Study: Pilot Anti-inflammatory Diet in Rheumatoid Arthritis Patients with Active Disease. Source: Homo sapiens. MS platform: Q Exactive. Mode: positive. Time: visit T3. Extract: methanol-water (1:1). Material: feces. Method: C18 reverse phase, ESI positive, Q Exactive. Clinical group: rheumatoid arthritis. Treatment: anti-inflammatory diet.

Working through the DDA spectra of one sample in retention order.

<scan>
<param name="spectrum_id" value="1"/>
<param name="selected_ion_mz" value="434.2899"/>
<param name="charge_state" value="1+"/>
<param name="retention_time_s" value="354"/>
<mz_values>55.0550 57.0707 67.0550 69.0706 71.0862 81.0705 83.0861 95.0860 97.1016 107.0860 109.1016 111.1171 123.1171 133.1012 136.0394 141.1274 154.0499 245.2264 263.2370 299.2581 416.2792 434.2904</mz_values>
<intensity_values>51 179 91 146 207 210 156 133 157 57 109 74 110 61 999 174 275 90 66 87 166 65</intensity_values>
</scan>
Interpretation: The ion is C25H40NO5+.
Fragment ions: 55.0550 C4H7+ | 57.0707 C4H9+ | 67.0550 C5H7+ | 69.0706 C5H9+ | 71.0862 C5H11+ | 81.0705 C6H9+ | 83.0861 C6H11+ | 95.0860 C7H11+ | 97.1016 C7H13+ | 107.0860 C8H11+ | 109.1016 C8H13+ | 111.1171 C8H15+ | 123.1171 C9H15+ | 133.1012 C10H13+ | 136.0394 C7H6NO2+ | 141.1274 C9H17O+ | 154.0499 C7H8NO3+ | 245.2264 C18H29+ (loss of C7H11NO5) | 263.2370 C18H31O+ (loss of C7H9NO4) | 299.2581 C18H35O3+ (loss of C7H5NO2) | 416.2792 C25H38NO4+ (loss of H2O) | 434.2904 C25H40NO5+ (precursor)

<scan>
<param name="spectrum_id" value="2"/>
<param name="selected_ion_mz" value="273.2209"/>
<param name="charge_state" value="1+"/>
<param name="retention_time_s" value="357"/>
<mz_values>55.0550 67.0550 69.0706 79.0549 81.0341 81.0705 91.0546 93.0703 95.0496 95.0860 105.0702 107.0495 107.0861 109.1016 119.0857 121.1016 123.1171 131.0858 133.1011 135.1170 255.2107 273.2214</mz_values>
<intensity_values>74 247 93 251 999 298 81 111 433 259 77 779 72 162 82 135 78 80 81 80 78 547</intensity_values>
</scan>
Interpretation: The ion is C19H29O+.
Fragment ions: 55.0550 C4H7+ | 67.0550 C5H7+ | 69.0706 C5H9+ | 79.0549 C6H7+ (loss of C13H22O) | 81.0341 C5H5O+ (loss of C14H24) | 81.0705 C6H9+ (loss of C13H20O) | 91.0546 C7H7+ (loss of C12H22O) | 93.0703 C7H9+ (loss of C12H20O) | 95.0496 C6H7O+ (loss of C13H22) | 95.0860 C7H11+ (loss of C12H18O) | 105.0702 C8H9+ (loss of C11H20O) | 107.0495 C7H7O+ (loss of C12H22) | 107.0861 C8H11+ (loss of C11H18O) | 109.1016 C8H13+ (loss of C11H16O) | 119.0857 C9H11+ (loss of C10H18O) | 121.1016 C9H13+ (loss of C10H16O) | 123.1171 C9H15+ (loss of C10H14O) | 131.0858 C10H11+ (loss of C9H18O) | 133.1011 C10H13+ (loss of C9H16O) | 135.1170 C10H15+ (loss of C9H14O) | 255.2107 C19H27+ (loss of H2O) | 273.2214 C19H29O+ (precursor)

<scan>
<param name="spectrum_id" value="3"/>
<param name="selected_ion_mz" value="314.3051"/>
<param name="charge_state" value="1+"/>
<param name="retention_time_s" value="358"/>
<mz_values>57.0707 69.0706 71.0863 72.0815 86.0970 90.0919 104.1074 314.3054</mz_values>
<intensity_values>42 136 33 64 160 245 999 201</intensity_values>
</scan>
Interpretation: The ion is C19H40NO2+.
Fragment ions: 57.0707 C4H9+ | 69.0706 C5H9+ | 72.0815 C4H10N+ | 86.0970 C5H12N+ | 90.0919 C4H12NO+ | 104.1074 C5H14NO+ | 314.3054 C19H40NO2+ (precursor)

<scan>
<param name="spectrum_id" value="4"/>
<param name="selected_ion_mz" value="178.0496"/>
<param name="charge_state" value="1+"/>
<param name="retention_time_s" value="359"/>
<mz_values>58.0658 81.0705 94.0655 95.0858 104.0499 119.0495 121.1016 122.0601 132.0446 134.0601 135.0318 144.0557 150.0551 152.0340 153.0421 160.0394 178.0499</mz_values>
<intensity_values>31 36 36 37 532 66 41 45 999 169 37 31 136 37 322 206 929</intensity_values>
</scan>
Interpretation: The ion is C9H8NO3+.
Fragment ions: 104.0499 C7H6N+ (loss of C2H2O3) | 119.0495 C8H7O+ (loss of CHNO2) | 122.0601 C7H8NO+ (loss of C2O2) | 132.0446 C8H6NO+ (loss of CH2O2) | 134.0601 C8H8NO+ (loss of CO2) | 150.0551 C8H8NO2+ (loss of CO) | 153.0421 C7H7NO3+• | 160.0394 C9H6NO2+ (loss of H2O) | 178.0499 C9H8NO3+ (precursor)

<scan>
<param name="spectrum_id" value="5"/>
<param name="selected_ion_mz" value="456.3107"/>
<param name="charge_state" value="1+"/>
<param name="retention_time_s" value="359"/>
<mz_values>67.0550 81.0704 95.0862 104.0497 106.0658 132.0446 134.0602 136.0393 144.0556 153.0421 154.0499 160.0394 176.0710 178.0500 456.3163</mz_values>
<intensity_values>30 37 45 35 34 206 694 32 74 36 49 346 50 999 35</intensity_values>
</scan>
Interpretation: The ion is C28H42NO4+.
Fragment ions: 95.0862 C7H11+ | 132.0446 C8H6NO+ | 134.0602 C8H8NO+ | 154.0499 C7H8NO3+ | 160.0394 C9H6NO2+ | 176.0710 C10H10NO2+ | 178.0500 C9H8NO3+ | 456.3163 C28H42NO4+ (precursor)

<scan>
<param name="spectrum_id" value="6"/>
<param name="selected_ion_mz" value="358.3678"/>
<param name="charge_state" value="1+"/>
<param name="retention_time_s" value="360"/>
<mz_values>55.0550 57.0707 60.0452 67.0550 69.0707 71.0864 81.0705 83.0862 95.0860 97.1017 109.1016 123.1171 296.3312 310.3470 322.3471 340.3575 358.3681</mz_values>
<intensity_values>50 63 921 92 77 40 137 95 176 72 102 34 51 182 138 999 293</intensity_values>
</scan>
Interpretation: Likely formula C22H47NO2 ([M+H]+, ion C22H48NO2+).
Fragment ions: 55.0550 C4H7+ | 57.0707 C4H9+ | 60.0452 C2H6NO+ | 67.0550 C5H7+ | 69.0707 C5H9+ | 71.0864 C5H11+ | 81.0705 C6H9+ | 83.0862 C6H11+ | 95.0860 C7H11+ | 97.1017 C7H13+ | 109.1016 C8H13+ | 296.3312 C20H42N+ (loss of C2H6O2) | 310.3470 C21H44N+ (loss of CH4O2) | 322.3471 C22H44N+ (loss of 2 H2O) | 340.3575 C22H46NO+ (loss of H2O) | 358.3681 C22H48NO2+ (precursor)

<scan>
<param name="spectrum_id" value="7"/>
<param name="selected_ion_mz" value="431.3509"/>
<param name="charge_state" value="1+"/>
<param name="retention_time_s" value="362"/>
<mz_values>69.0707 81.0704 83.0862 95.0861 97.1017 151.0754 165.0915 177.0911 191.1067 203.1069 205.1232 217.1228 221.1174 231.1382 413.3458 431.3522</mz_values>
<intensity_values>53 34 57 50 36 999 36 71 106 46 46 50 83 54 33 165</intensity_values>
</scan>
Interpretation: The ion is C28H47O3+. Likely class: Prenol lipids.
Fragment ions: 69.0707 C5H9+ | 83.0862 C6H11+ | 95.0861 C7H11+ | 151.0754 C9H11O2+ | 177.0911 C11H13O2+ | 191.1067 C12H15O2+ | 203.1069 C13H15O2+ | 205.1232 C13H17O2+ | 217.1228 C14H17O2+ | 221.1174 C13H17O3+ | 231.1382 C15H19O2+ | 431.3522 C28H47O3+ (precursor)

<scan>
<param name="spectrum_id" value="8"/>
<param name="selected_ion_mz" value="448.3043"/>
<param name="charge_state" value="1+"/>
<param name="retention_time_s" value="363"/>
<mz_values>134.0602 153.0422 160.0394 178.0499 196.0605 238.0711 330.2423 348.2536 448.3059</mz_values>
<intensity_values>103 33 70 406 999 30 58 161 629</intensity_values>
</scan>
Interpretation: The ion is C26H42NO5+.
Fragment ions: 134.0602 C8H8NO+ | 160.0394 C9H6NO2+ | 178.0499 C9H8NO3+ | 196.0605 C9H10NO4+ | 330.2423 C21H32NO2+ (loss of C5H10O3) | 348.2536 C21H34NO3+ (loss of C5H8O2) | 448.3059 C26H42NO5+ (precursor)

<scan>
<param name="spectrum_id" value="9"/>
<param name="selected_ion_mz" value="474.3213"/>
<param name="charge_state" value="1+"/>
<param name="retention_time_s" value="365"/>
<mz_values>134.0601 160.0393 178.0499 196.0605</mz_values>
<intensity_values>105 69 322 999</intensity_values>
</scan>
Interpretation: Ion formula probably C28H44NO5+. This ion alone may not settle the call.
Fragment ions: 134.0601 C8H8NO+ | 160.0393 C9H6NO2+ | 178.0499 C9H8NO3+ | 196.0605 C9H10NO4+

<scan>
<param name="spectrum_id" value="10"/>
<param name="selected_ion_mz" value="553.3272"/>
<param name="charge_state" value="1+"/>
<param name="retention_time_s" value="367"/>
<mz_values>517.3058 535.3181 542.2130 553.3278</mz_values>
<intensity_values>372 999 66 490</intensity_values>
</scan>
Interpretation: The ion is C32H45N2O6+.
Fragment ions: 517.3058 C32H41N2O4+ (loss of 2 H2O) | 535.3181 C32H43N2O5+ (loss of H2O) | 553.3278 C32H45N2O6+ (precursor)

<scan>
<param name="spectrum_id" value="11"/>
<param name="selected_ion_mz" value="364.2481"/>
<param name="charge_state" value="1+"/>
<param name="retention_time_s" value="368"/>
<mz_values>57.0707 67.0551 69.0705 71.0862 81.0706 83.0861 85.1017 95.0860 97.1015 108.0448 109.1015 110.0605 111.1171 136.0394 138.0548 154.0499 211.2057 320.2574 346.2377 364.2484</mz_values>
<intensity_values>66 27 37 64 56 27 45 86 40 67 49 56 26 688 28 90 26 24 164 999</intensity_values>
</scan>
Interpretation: The ion is C21H34NO4+.
Fragment ions: 57.0707 C4H9+ | 69.0705 C5H9+ | 71.0862 C5H11+ | 81.0706 C6H9+ | 85.1017 C6H13+ | 95.0860 C7H11+ | 97.1015 C7H13+ | 108.0448 C6H6NO+ | 109.1015 C8H13+ | 110.0605 C6H8NO+ | 136.0394 C7H6NO2+ | 138.0548 C7H8NO2+ | 154.0499 C7H8NO3+ | 346.2377 C21H32NO3+ (loss of H2O) | 364.2484 C21H34NO4+ (precursor)

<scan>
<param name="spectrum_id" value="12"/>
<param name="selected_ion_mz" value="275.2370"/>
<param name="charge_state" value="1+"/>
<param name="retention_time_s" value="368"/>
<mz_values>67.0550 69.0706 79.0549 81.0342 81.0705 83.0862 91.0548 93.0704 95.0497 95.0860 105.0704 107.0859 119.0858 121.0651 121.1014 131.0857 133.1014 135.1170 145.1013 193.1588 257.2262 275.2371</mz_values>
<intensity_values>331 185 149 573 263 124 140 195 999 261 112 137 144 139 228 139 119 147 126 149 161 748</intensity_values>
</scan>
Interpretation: The ion is C19H31O+.
Fragment ions: 67.0550 C5H7+ | 69.0706 C5H9+ | 79.0549 C6H7+ (loss of C13H24O) | 81.0342 C5H5O+ (loss of C14H26) | 81.0705 C6H9+ (loss of C13H22O) | 83.0862 C6H11+ (loss of C13H20O) | 91.0548 C7H7+ (loss of C12H24O) | 93.0704 C7H9+ (loss of C12H22O) | 95.0497 C6H7O+ (loss of C13H24) | 95.0860 C7H11+ (loss of C12H20O) | 105.0704 C8H9+ (loss of C11H22O) | 107.0859 C8H11+ (loss of C11H20O) | 119.0858 C9H11+ (loss of C10H20O) | 121.0651 C8H9O+ (loss of C11H22) | 121.1014 C9H13+ (loss of C10H18O) | 131.0857 C10H11+ (loss of C9H20O) | 133.1014 C10H13+ (loss of C9H18O) | 135.1170 C10H15+ (loss of C9H16O) | 145.1013 C11H13+ (loss of C8H18O) | 193.1588 C13H21O+ (loss of C6H10) | 257.2262 C19H29+ (loss of H2O) | 275.2371 C19H31O+ (precursor)
